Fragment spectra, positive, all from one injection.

{"Spectrum": "F1", "PrecursorCharge": "1+", "Pepmass": 264.1231, "mass_to_charge": [107.0497,116.0711,218.1181,264.1237], "rel": [300,999,83,170], "annotation": ["C7H7O+","C5H10NO2+","C13H16NO2+ loss of CH2O2","precursor"]}
ID: Ion C14H18NO4+, likely [M+H]+ of C14H17NO4; structure open. (p = 1.00). Retention time: 4.3 min.
Ranked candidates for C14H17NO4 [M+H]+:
O=C(O)C1CCCN1C(=O)CCc1ccc(O)cc1 (in silico), p=21%
not listed, p=79%

{"Spectrum": "F2", "PrecursorCharge": "1+", "Pepmass": 548.3651, "mass_to_charge": [87.0446,89.0604,107.0707,116.0711,133.0862,177.1122,221.1391,250.1963,503.3045,548.3640], "rel": [100,999,40,53,848,319,66,44,208,135], "annotation": ["C4H7O2+","C4H9O2+","C4H11O3+","","C6H13O3+","C8H17O4+","C10H21O5+","","","precursor"]}
ID: Ion C24H54NO12+, likely [M+NH4]+ of C24H50O12; structure open. (p = 0.94). Retention time: 4.1 min.
Ranked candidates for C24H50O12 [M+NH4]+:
CCOCCOCCOCCOCCOCCOCCOCCOCCOCCOCCOCCO (in silico), p=13%
not listed, p=87%

{"Spectrum": "F3", "PrecursorCharge": "1+", "Pepmass": 378.2502, "mass_to_charge": [84.0816,101.1080,102.0920,116.0710,119.1183,120.0812,127.0870,144.1135,161.1396,190.1230,218.1179,263.1391,344.1983,360.0945,378.2506], "rel": [63,18,157,72,29,80,33,421,22,341,53,71,45,30,999], "annotation": ["C5H10N+","C5H13N2+","C5H12NO+","C5H10NO2+","C5H15N2O+","C8H10N+","C6H11N2O+","C6H14N3O+","C6H17N4O+","C12H16NO+","C13H16NO2+","C14H19N2O3+","","","precursor"]}
ID: Ion C19H32N5O3+, likely [M+H]+ of C19H31N5O3; structure open. (p = 0.96). Retention time: 4.0 min.

{"Spectrum": "F4", "PrecursorCharge": "1+", "Pepmass": 246.1703, "mass_to_charge": [182.1543,200.1648,228.1595,246.1698], "rel": [999,938,58,126], "annotation": ["C11H20NO+ loss of CH2O2 + H2O","C11H22NO2+ loss of CH2O2","C12H22NO3+ loss of H2O","precursor"]}
ID: Ion formula C12H24NO4+; adduct and structure open. (p = 1.00). Retention time: 4.2 min.

{"Spectrum": "F5", "PrecursorCharge": "1+", "Pepmass": 350.2446, "mass_to_charge": [98.0970,115.1235,116.1075,133.1339,190.1229,218.1178,332.2331,350.2443], "rel": [274,46,999,739,476,67,64,991], "annotation": ["C6H12N+","C6H15N2+","C6H14NO+","C6H17N2O+","C12H16NO+","C13H16NO2+","C19H30N3O2+ loss of H2O","precursor"]}
ID: Ion C19H32N3O3+, likely [M+H]+ of C19H31N3O3; structure open. Class: Carboxylic acids and derivatives. (p = 0.94). Retention time: 3.9 min.

{"Spectrum": "F6", "PrecursorCharge": "1+", "Pepmass": 344.2658, "mass_to_charge": [84.0815,86.0971,102.0919,116.0711,119.1183,127.0868,144.1134,156.1386,161.1397,184.1335,229.1544,230.1587,310.1481,310.2106,326.2561,327.1721,344.2660], "rel": [54,282,147,30,21,25,400,213,32,52,25,17,64,32,18,21,999], "annotation": ["C5H10N+","C5H12N+","C5H12NO+","C5H10NO2+","C5H15N2O+","C6H11N2O+","C6H14N3O+","C9H18NO+","C6H17N4O+","C10H18NO2+","","","","","C16H32N5O2+ loss of H2O","","precursor"]}
ID: Ion C16H34N5O3+, likely [M+H]+ of C16H33N5O3; structure open. (p = 0.87). Retention time: 3.6 min.
Ranked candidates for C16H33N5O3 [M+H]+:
CC(C)CC(=O)NC(C(=O)NC(CO)CCCNC(=N)N)C(C)C (in silico), p=12%
CCCC(=O)NC(CC(C)C)C(=O)NC(CO)CCCNC(=N)N (in silico), p=3%
CCCC(=O)NC(C(=O)NC(CO)CCCNC(=N)N)C(C)CC (in silico), p=3%
not listed, p=82%

{"Spectrum": "F7", "PrecursorCharge": "1+", "Pepmass": 297.1815, "mass_to_charge": [85.0654,154.1229,182.1179,232.9285,250.9392], "rel": [44,999,679,178,127], "annotation": ["C5H9O+","C9H16NO+","C10H16NO2+","",""]}
ID: Ion C15H25N2O4+, likely [M+H]+ of C15H24N2O4; structure open. (p = 0.97). Retention time: 4.5 min.

{"Spectrum": "F8", "PrecursorCharge": "1+", "Pepmass": 317.1251, "mass_to_charge": [198.1030,214.0977,228.1134,268.0958,274.1189,285.0984,299.1142,317.1238], "rel": [67,128,209,50,137,119,999,64], "annotation": ["C12H12N3+","C12H12N3O+","C13H14N3O+ loss of C2H3NO3","","C14H16N3O3+ loss of HNCO","C14H13N4O3+ loss of CH4O","C15H15N4O3+ loss of H2O","precursor"]}
ID: Ion C15H17N4O4+, likely [M+H]+ of C15H16N4O4; structure open. (p = 0.97). Retention time: 4.4 min.

{"Spectrum": "F9", "PrecursorCharge": "1+", "Pepmass": 399.2242, "mass_to_charge": [86.0971,114.0554,116.0710,171.0767,194.9351,229.1546,256.1652,262.9232,284.1613], "rel": [202,355,266,999,45,48,50,40,126], "annotation": ["C5H12N+","C5H8NO2+","C5H10NO2+","C7H11N2O3+","","C11H21N2O3+","","","C13H22N3O4+"]}
ID: Ion C18H31N4O6+, likely [M+H]+ of C18H30N4O6; structure open. Class: Polypeptides. (p = 0.99). Retention time: 3.9 min.

{"Spectrum": "F10", "PrecursorCharge": "1+", "Pepmass": 475.2233, "mass_to_charge": [171.0767,183.1494,219.0800,229.1549,358.2827], "rel": [144,86,104,999,110], "annotation": ["C7H11N2O3+","C10H19N2O+","C8H15N2O3S+","C11H21N2O3+",""]}
ID: Ion C20H35N4O7S+, likely [M+H]+ of C20H34N4O7S; structure open. (p = 0.97). Retention time: 4.3 min.
Ranked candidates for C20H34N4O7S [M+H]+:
CCC(C)C(NC(=O)C1CCCN1C(=O)C(CCSC)NC(=O)C(N)CC(=O)O)C(=O)O (in silico), p=12%
CSCCC(NC(=O)C(N)CC(=O)O)C(=O)N1CCCC1C(=O)NC(CC(C)C)C(=O)O (in silico), p=4%
not listed, p=84%

{"Spectrum": "F11", "PrecursorCharge": "1+", "Pepmass": 388.1874, "mass_to_charge": [86.0970,89.0603,98.0606,116.0710,126.0553,133.0862,180.1018,181.1057,245.1286,273.1234,370.1757], "rel": [68,68,797,999,677,41,50,103,445,83,77], "annotation": ["C5H12N+","","C5H8NO+","C5H10NO2+","C6H8NO2+","","C10H14NO2+","","C14H17N2O2+","C15H17N2O3+","C20H24N3O4+ loss of H2O"]}
ID: Ion C20H26N3O5+, likely [M+H]+ of C20H25N3O5; structure open. (p = 0.98). Retention time: 4.7 min.
Ranked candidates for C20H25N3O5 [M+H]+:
O=CN1CCCC1C(=O)NC(Cc1ccccc1)C(=O)N1CCCC1C(=O)O (in silico), p=20%
not listed, p=80%

{"Spectrum": "F12", "PrecursorCharge": "1+", "Pepmass": 384.1889, "mass_to_charge": [84.0815,86.0969,91.9199,91.9254,116.0714,120.0809,122.0580,127.0869,128.0907,138.0528,155.0817,156.0858,188.0685,229.1007,241.1738,251.1156,269.1263,269.1685,285.1197,287.1370,287.1695,338.2076,384.1888], "rel": [22,39,14,12,49,15,235,53,16,194,86,43,177,12,15,111,26,18,32,287,13,51,999], "annotation": ["C5H10N+","C5H12N+","","","C5H10NO2+","C8H10N+","C5H9NNaO+","C6H11N2O+","","C5H9NNaO2+","C7H11N2O2+","","C9H11NNaO2+","","","C14H16N2NaO+","C14H18N2NaO2+","","","C14H20N2NaO3+ loss of C5H7NO","","","precursor"]}
ID: Ion C19H27N3NaO4+, likely [M+Na]+ of C19H27N3O4; structure open. (p = 0.99). Retention time: 3.9 min.
Ranked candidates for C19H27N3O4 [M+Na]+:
NCCCCC(=O)NC(Cc1ccccc1)C(=O)N1CCCC1C(=O)O (in silico), p=16%
Val-Phe-Pro, CC(C)C(N)C(=O)NC(Cc1ccccc1)C(=O)N1CCCC1C(=O)O, p=8%
not listed, p=76%

{"Spectrum": "F13", "PrecursorCharge": "1+", "Pepmass": 358.1981, "mass_to_charge": [86.0971,116.0710,229.1550,243.1343], "rel": [878,999,265,331], "annotation": ["C5H12N+","C5H10NO2+","C11H21N2O3+","C11H19N2O4+"]}
ID: Ion C16H28N3O6+, likely [M+H]+ of C16H27N3O6; structure open. (p = 0.94). Retention time: 3.5 min.
Ranked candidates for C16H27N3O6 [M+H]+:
CCC(C)C(NC(=O)C(CO)NC(C)=O)C(=O)N1CCCC1C(=O)O (in silico), p=12%
not listed, p=88%

{"Spectrum": "F14", "PrecursorCharge": "1+", "Pepmass": 368.2187, "mass_to_charge": [112.0762,116.0711,140.0708,225.1602,253.1547], "rel": [460,171,999,180,89], "annotation": ["C6H10NO+","C5H10NO2+","C7H10NO2+","C12H21N2O2+","C13H21N2O3+"]}
ID: Ion C18H30N3O5+, likely [M+H]+ of C18H29N3O5; structure open. (p = 1.00). Retention time: 4.3 min.
Ranked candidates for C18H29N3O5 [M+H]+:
CCC(C)C(NC(=O)C1CCCN1C(C)=O)C(=O)N1CCCC1C(=O)O (in silico), p=16%
CC(=O)N1CCCC1C(=O)NC(CC(C)C)C(=O)N1CCCC1C(=O)O (in silico), p=9%
not listed, p=75%

{"Spectrum": "F15", "PrecursorCharge": "1+", "Pepmass": 316.2600, "mass_to_charge": [98.0970,115.1234,116.1074,133.1338,156.1385,184.1335,298.2490,316.2598], "rel": [270,53,999,823,253,81,61,665], "annotation": ["C6H12N+","C6H15N2+","C6H14NO+","C6H17N2O+","C9H18NO+","C10H18NO2+","C16H32N3O2+ loss of H2O","precursor"]}
ID: Level 4: C16H33N3O3 | [M+H]+. Retention time: 3.5 min.

{"Spectrum": "F16", "PrecursorCharge": "1+", "Pepmass": 330.2754, "mass_to_charge": [86.0971,98.0970,115.1234,116.1074,133.1338,170.1541,198.1491,246.2179,312.2648,330.2754], "rel": [702,399,105,999,819,243,85,42,129,848], "annotation": ["C5H12N+","C6H12N+","C6H15N2+","C6H14NO+","C6H17N2O+","C10H20NO+","C11H20NO2+","C12H28N3O2+ loss of C5H8O","C17H34N3O2+ loss of H2O","precursor"]}
ID: Ion C17H36N3O3+, likely [M+H]+ of C17H35N3O3; structure open. Class: Carboxylic acids and derivatives. (p = 0.98). Retention time: 4.3 min.

{"Spectrum": "F17", "PrecursorCharge": "1+", "Pepmass": 457.2677, "mass_to_charge": [86.0971,102.0556,116.0711,129.0662,170.1180,197.1289,215.1394,225.1238,243.1343,296.1978,324.1918,342.2021], "rel": [139,42,508,68,47,163,999,93,535,46,60,117], "annotation": ["C5H12N+","C4H8NO2+","C5H10NO2+","C5H9N2O2+","C9H16NO2+","C10H17N2O2+","C10H19N2O3+","C11H17N2O3+","C11H19N2O4+","C15H26N3O3+","C16H26N3O4+","C16H28N3O5+"]}
ID: Ion C21H37N4O7+, likely [M+H]+ of C21H36N4O7; structure open. Class: Carboxylic acids and derivatives. (p = 0.92). Retention time: 4.1 min.
Ranked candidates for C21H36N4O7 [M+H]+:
CCC(C)C(NC(=O)C(N)CCC(=O)O)C(=O)NC(C(=O)N1CCCC1C(=O)O)C(C)C (in silico), p=8%
CC(C)CC(NC(=O)C(N)CCC(=O)O)C(=O)NC(C(=O)N1CCCC1C(=O)O)C(C)C (in silico), p=6%
not listed, p=86%

{"Spectrum": "F18", "PrecursorCharge": "1+", "Pepmass": 371.1067, "mass_to_charge": [87.0269,105.0373,116.0709,133.0321,239.0818,371.1066], "rel": [132,39,56,789,661,999], "annotation": ["C4H7S+","C4H9OS+","C5H10NO2+","C5H9O2S+","C14H11N2O2+","precursor"]}
ID: Precursor ion composition C19H19N2O4S+; no structure assigned. Retention time: 4.4 min.

{"Spectrum": "F19", "PrecursorCharge": "1+", "Pepmass": 392.2660, "mass_to_charge": [84.0816,86.0972,102.0919,119.1182,126.1030,127.0870,144.1134,149.0235,161.1399,204.1387,232.1337,358.2131,392.2662], "rel": [59,390,146,26,18,35,381,29,19,415,36,38,999], "annotation": ["C5H10N+","C5H12N+","C5H12NO+","C5H15N2O+","C6H12N3+","C6H11N2O+","C6H14N3O+","C8H5O3+","C6H17N4O+","C13H18NO+","C14H18NO2+","","precursor"]}
ID: Ion C20H34N5O3+, likely [M+H]+ of C20H33N5O3; structure open. (p = 0.98). Retention time: 4.6 min.

{"Spectrum": "F20", "PrecursorCharge": "1+", "Pepmass": 457.2678, "mass_to_charge": [86.0971,102.0558,116.0711,129.0661,197.1287,215.1393,225.1235,243.1342,324.1937,342.2029], "rel": [133,52,383,69,177,999,132,615,65,171], "annotation": ["C5H12N+","C4H8NO2+","C5H10NO2+","C5H9N2O2+","C10H17N2O2+","C10H19N2O3+","C11H17N2O3+","C11H19N2O4+","C16H26N3O4+","C16H28N3O5+"]}
ID: Ion C21H37N4O7+, likely [M+H]+ of C21H36N4O7; structure open. Class: Carboxylic acids and derivatives. (p = 0.92). Retention time: 4.7 min.
Ranked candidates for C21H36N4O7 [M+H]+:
CCC(C)C(NC(=O)C(N)CCC(=O)O)C(=O)NC(C(=O)N1CCCC1C(=O)O)C(C)C (in silico), p=8%
CC(C)CC(NC(=O)C(N)CCC(=O)O)C(=O)NC(C(=O)N1CCCC1C(=O)O)C(C)C (in silico), p=6%
not listed, p=86%

{"Spectrum": "F21", "PrecursorCharge": "1+", "Pepmass": 358.2796, "mass_to_charge": [84.0816,85.0656,86.0971,98.0970,101.1078,102.0920,115.1235,119.1187,126.1031,127.0870,140.1073,142.1232,144.1134,156.1385,157.1338,158.1180,161.1399,170.1543,171.1494,175.1445,184.1337,198.1492,298.2495,324.2277,340.2711,341.2545,358.2811], "rel": [60,17,321,174,18,117,17,19,23,29,30,13,307,55,210,21,24,129,50,39,19,44,24,29,20,21,999], "annotation": ["C5H10N+","C5H9O+","C5H12N+","C6H12N+","C5H13N2+","C5H12NO+","C6H15N2+","C5H15N2O+","C6H12N3+","C6H11N2O+","C8H14NO+","C8H16NO+","C6H14N3O+","C9H18NO+","C8H17N2O+","C8H16NO2+","C6H17N4O+","C10H20NO+","C9H19N2O+","C8H19N2O2+","C10H18NO2+","C11H20NO2+","C16H32N3O2+ loss of CH4N2O","","C17H34N5O2+ loss of H2O","C17H33N4O3+ loss of NH3","precursor"]}
ID: Ion C17H36N5O3+, likely [M+H]+ of C17H35N5O3; structure open. (p = 0.90). Retention time: 4.4 min.
Ranked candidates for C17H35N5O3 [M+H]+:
CC(C)CC(=O)NC(CC(C)C)C(=O)NC(CO)CCCNC(=N)N (in silico), p=13%
CCC(C)C(NC(=O)CC(C)C)C(=O)NC(CO)CCCNC(=N)N (in silico), p=3%
not listed, p=84%

{"Spectrum": "F22", "PrecursorCharge": "1+", "Pepmass": 364.2604, "mass_to_charge": [86.0971,98.0970,115.1234,116.1075,133.1338,204.1386,232.1348,346.2506,364.2599], "rel": [603,348,103,910,667,375,59,99,999], "annotation": ["C5H12N+","C6H12N+","C6H15N2+","C6H14NO+","C6H17N2O+","C13H18NO+","C14H18NO2+","C20H32N3O2+ loss of H2O","precursor"]}
ID: Ion C20H34N3O3+, likely [M+H]+ of C20H33N3O3; structure open. (p = 0.90). Retention time: 4.6 min.

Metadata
Organism: Mus musculus
Acquired on: Q Exactive
Study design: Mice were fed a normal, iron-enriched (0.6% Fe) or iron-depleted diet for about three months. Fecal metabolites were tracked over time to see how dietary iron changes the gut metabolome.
Sample: material: feces; time: day 96; extract: methanol-water (4:1); method: C18 reverse phase, positive ESI, Q Exactive; health: healthy; treatment: normal chow diet (control)
Data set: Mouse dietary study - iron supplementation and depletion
Keywords: Dietary study, iron, metals
